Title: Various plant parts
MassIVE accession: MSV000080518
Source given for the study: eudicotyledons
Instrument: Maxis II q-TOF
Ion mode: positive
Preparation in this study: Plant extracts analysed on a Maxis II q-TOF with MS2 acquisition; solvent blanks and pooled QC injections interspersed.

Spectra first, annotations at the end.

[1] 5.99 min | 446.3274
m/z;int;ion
123.1197;111;
133.1005;62;
135.1154;103;
147.1174;68;
149.1335;92;
159.1203;72;
161.1315;81;
163.1460;62;
175.1483;73;
187.1478;64;C14H19+
189.1630;59;
201.1638;60;C15H21+
271.1688;83;C18H23O2+ (loss of C9H21NO2)
289.1804;1000;C18H25O3+ (loss of C9H19NO)
290.1841;148;
307.1872;63;
393.2762;105;
411.2893;520;C27H39O3+ (loss of H2O + NH3)
412.2936;100;
429.2995;615;C27H41O4+ (loss of NH3)
430.3009;86;
446.3322;72;precursor
[2] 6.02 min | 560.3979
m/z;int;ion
95.0848;173;
107.0849;97;C8H11+
109.0998;163;
119.0860;102;C9H11+
121.1004;179;
125.0939;77;
135.1163;184;
145.1009;72;C11H13+
147.1168;136;
161.1297;134;
163.1110;132;
177.1318;73;
187.1474;78;
341.2489;171;C23H33O2+
375.2549;93;C23H35O4+ (loss of C10H19NO2)
467.3472;102;
483.3419;111;
501.3524;119;
526.3983;115;
542.3892;128;C33H52NO5+ (loss of H2O)
543.3517;73;
560.3918;1000;precursor
[3] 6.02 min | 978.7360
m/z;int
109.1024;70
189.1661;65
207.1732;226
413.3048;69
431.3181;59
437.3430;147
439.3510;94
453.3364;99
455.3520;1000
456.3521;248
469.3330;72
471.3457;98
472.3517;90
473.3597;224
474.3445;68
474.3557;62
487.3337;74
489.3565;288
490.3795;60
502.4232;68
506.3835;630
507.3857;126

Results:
1 (446.3274): Ion C27H44NO4+, likely [M+NH4]+ of C27H40O4; structure open.
2 (560.3979): The ion is best explained as C33H54NO6+.
3 (978.7360): Not annotated.
